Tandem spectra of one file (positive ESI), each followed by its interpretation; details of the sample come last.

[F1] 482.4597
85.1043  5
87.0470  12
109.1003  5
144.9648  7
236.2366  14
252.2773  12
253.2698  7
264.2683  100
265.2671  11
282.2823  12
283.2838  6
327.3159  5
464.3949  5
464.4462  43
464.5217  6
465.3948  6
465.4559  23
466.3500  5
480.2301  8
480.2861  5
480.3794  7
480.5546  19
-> No confident match or formula. Retention 529 s.

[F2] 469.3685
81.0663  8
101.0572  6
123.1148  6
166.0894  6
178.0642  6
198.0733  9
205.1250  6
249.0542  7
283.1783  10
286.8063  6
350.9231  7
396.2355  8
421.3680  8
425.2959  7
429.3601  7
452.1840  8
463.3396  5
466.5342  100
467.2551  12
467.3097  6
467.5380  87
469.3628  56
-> No confident match or formula. Retention 549 s.

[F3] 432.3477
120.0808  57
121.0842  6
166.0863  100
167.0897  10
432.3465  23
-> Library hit: CCCCCCCCCCCCCCCCCC(=O)NC(Cc1ccccc1)C(=O)O; C27H45NO3; [M+H]+. The spectrum does not place double bonds or branches. Retention 484 s.
Peaks:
120.0808: C8H10N+
166.0863: C9H12NO2+
432.3465: C27H46NO3+ precursor

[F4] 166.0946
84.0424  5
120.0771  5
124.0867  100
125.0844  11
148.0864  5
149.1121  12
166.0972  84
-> No confident match or formula. Retention 507 s.

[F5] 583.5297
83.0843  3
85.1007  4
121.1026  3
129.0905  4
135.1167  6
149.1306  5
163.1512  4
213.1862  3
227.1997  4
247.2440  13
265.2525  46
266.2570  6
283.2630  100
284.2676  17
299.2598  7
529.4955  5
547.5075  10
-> C36H71O5+; most likely C36H70O5 as [M+H]+. No structure assigned. Likely class: Fatty Acyls. Retention 575 s.
Peaks:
135.1167: C10H15+
265.2525: C18H33O+
283.2630: C18H35O2+
547.5075: C36H67O3+
Structure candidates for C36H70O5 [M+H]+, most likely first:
13% 12-(12-hydroxyoctadecanoyloxy)octadecanoic acid, CCCCCCC(O)CCCCCCCCCCC(=O)OC(CCCCCC)CCCCCCCCCCC(=O)O
6% 12-(7-hydroxyoctadecanoyloxy)octadecanoic acid, CCCCCCCCCCCC(O)CCCCCC(=O)OC(CCCCCC)CCCCCCCCCCC(=O)O
81% not listed

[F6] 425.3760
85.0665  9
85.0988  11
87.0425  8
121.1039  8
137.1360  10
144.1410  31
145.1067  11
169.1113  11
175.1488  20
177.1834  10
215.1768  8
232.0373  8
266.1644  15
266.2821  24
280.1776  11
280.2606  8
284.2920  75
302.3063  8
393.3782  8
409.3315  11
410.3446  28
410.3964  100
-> No confident match or formula. Retention 482 s.

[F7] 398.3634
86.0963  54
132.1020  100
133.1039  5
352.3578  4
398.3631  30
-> [M+H]+ of C24H47NO3; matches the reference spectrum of CCCCCCCCCCCCCCCCCC(=O)NC(CC(C)C)C(=O)O. Branching and double-bond position are not determined by this spectrum. Retention 485 s.
Peaks:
86.0963: C5H12N+
132.1020: C6H14NO2+
398.3631: C24H48NO3+ precursor

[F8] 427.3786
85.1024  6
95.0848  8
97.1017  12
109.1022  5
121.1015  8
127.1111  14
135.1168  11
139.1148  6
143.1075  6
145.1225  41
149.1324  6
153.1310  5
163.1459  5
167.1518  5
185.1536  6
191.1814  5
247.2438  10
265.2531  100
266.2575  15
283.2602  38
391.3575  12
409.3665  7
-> C26H51O4+; most likely C26H50O4 as [M+H]+. No structure assigned. Likely class: Fatty Acyls. Retention 524 s.
Peaks:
95.0848: C7H11+
97.1017: C7H13+
109.1022: C8H13+
121.1015: C9H13+
127.1111: C8H15O+
135.1168: C10H15+
143.1075: C8H15O2+
145.1225: C8H17O2+
149.1324: C11H17+
185.1536: C11H21O2+
265.2531: C18H33O+
391.3575: C26H47O2+
409.3665: C26H49O3+
Structure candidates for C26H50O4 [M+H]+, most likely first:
19% FAHFA 26:0, CCCCCCCCCC(CCCCCCCC(=O)O)OC(=O)CCCCCCC
16% 12-octanoyloxyoctadecanoic acid, CCCCCCCC(=O)OC(CCCCCC)CCCCCCCCCCC(=O)O
65% not listed

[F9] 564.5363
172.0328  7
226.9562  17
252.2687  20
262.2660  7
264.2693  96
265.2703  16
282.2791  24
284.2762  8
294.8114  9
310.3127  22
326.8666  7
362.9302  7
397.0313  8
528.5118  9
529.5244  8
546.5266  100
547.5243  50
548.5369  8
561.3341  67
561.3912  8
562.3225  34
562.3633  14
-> Cer 18:1;O2/18:1, C36H69NO3, [M+H]+; ceramide by its class-specific fragments. Double-bond positions are not determined. Retention 599 s.
Peaks:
252.2687: C17H34N+
264.2693: C18H34N+
282.2791: C18H36NO+

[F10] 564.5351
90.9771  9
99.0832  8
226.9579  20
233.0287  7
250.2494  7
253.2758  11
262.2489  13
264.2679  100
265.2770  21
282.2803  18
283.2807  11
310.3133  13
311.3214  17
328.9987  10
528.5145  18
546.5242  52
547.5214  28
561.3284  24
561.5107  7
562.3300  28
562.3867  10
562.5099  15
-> ceramide; Cer 18:1;O2/18:1; C36H69NO3; [M+H]+. Double-bond positions are not determined. Retention 601 s.
Peaks:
264.2679: C18H34N+
528.5145: C36H66NO+
546.5242: C36H68NO2+

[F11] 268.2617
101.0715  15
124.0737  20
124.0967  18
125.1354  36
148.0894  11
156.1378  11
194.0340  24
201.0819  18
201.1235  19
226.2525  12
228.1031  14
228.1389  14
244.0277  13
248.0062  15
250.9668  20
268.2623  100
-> No confident match or formula. Retention 598 s.

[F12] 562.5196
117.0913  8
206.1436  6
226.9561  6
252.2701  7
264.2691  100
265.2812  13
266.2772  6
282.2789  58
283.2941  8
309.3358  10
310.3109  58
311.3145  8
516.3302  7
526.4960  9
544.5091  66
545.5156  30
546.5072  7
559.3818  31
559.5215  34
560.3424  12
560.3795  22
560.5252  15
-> Lipid: Cer 18:1;O2/18:2 (C36H67NO3, [M+H]+). Retention 571 s.
Peaks:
117.0913: C6H13O2+
264.2691: C18H34N+
282.2789: C18H36NO+
310.3109: C20H40NO+
544.5091: C36H66NO2+
545.5156: C36H67NO2+•

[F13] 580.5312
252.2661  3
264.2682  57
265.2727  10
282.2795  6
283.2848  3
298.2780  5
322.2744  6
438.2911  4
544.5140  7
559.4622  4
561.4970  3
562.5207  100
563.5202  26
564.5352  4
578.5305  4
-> C36H70NO4+; most likely C36H69NO4 as [M+H]+. No structure assigned. Likely class: Sphingolipids. Retention 536 s.
Peaks:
264.2682: C18H34N+
282.2795: C18H36NO+
322.2744: C20H36NO2+
562.5207: C36H68NO3+

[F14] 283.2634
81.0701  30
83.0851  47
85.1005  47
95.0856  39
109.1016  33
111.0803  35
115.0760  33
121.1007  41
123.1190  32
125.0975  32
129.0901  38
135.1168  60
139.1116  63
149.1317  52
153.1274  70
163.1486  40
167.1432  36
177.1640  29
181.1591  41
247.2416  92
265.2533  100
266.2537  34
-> Composition C18H35O2+; not identified further. Retention 465 s.
Peaks:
81.0701: C6H9+
83.0851: C6H11+
85.1005: C6H13+
95.0856: C7H11+
109.1016: C8H13+
111.0803: C7H11O+
115.0760: C6H11O2+
121.1007: C9H13+
129.0901: C7H13O2+
135.1168: C10H15+
139.1116: C9H15O+
149.1317: C11H17+
153.1274: C10H17O+
167.1432: C11H19O+
181.1591: C12H21O+
247.2416: C18H31+
265.2533: C18H33O+

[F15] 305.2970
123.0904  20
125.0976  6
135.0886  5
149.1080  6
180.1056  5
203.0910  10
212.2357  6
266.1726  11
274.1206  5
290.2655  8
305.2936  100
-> No annotation. Retention 517 s.

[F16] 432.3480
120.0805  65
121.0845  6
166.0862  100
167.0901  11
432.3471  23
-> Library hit: O=C(O)C(Cc1ccccc1)NC(=O)CCCCCCCCCCCCCCCCC; C27H45NO3; [M+H]+. Chain isomers are possible. Retention 483 s.
Peaks:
120.0805: C8H10N+
166.0862: C9H12NO2+
432.3471: C27H46NO3+ precursor

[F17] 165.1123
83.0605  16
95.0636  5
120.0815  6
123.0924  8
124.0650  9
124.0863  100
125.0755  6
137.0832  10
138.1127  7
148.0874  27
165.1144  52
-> Not annotated. Retention 572 s.

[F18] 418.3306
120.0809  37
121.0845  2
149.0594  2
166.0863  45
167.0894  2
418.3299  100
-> Putatively Phe-C17:0 (C26H43NO3, [M+H]+): c1cccc(CC(NC(=O)CCCCCCCCCCCCCCCC)C(=O)O)c1 Chain isomers are possible. Retention 466 s.
Peaks:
120.0809: C8H10N+
149.0594: C9H9O2+
166.0863: C9H12NO2+
418.3299: C26H44NO3+ precursor

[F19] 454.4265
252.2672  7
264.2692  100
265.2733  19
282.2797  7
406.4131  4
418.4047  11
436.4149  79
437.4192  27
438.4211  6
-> [M+H]+ of Cer 28:1;O2, C28H55NO3 (rule-based lipid annotation). Retention 501 s.
Peaks:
264.2692: C18H34N+
282.2797: C18H36NO+
418.4047: C28H52NO+
436.4149: C28H54NO2+

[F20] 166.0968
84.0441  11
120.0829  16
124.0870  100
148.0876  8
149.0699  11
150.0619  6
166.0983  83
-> C8H12N3O+; most likely C8H11N3O as [M+H]+. No structure assigned. Retention 526 s.
Peaks:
84.0441: C4H6NO+
124.0870: C6H10N3+
148.0876: C8H10N3+
166.0983: C8H12N3O+ precursor
Structure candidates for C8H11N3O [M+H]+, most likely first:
7% CC(=O)Nc1cnc(C)nc1C (in silico)
7% N-(2,5-dimethylpyrimidin-4-yl)acetamide, CC(=O)Nc1nc(C)ncc1C (in silico)
6% N-(4,6-dimethylpyrimidin-2-yl)acetamide, CC(=O)Nc1nc(C)cc(C)n1
6% 1-(4,6-dimethyl-1,3,5-triazin-2-yl)propan-2-one, CC(=O)Cc1nc(C)nc(C)n1
3% N-(2,6-dimethylpyrimidin-4-yl)acetamide, CC(=O)Nc1cc(C)nc(C)n1 (in silico)
71% not listed

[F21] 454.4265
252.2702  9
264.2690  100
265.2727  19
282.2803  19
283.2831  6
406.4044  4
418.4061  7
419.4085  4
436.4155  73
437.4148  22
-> Level 3: Cer 28:1;O2 | C28H55NO3 | [M+H]+. Retention 499 s.
Peaks:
264.2690: C18H34N+
436.4155: C28H54NO2+

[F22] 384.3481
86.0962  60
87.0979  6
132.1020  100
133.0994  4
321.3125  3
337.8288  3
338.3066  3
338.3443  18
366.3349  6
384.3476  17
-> C23H46NO3+; most likely C23H45NO3 as [M+H]+. No structure assigned. Likely class: Carboxylic acids and derivatives. Retention 468 s.
Peaks:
86.0962: C5H12N+
132.1020: C6H14NO2+
384.3476: C23H46NO3+ precursor

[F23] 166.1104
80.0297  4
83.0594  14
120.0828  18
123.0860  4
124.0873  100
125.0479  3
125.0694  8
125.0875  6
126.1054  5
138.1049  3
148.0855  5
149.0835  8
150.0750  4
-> No annotation. Retention 582 s.

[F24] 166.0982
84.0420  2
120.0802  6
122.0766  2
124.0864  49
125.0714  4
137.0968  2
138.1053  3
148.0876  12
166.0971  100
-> C8H12N3O+; most likely C8H11N3O as [M+H]+. No structure assigned. Retention 556 s.
Peaks:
124.0864: C6H10N3+
125.0714: C6H9N2O+
148.0876: C8H10N3+
166.0971: C8H12N3O+ precursor
Structure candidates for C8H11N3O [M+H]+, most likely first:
5% N-(2,5-dimethylpyrimidin-4-yl)acetamide, CC(=O)Nc1nc(C)ncc1C (in silico)
4% N-(4,6-dimethylpyrimidin-2-yl)acetamide, CC(=O)Nc1nc(C)cc(C)n1
3% CC(=O)Nc1cnc(C)nc1C (in silico)
88% not listed

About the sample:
Sample origin: Homo sapiens
Acquired on: maXis impact HD
Material: stool (fecal swab)
Method: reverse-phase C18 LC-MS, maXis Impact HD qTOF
Extract: 90% ethanol-water
Project: American Gut Phase 1 - Metabolomics
Repository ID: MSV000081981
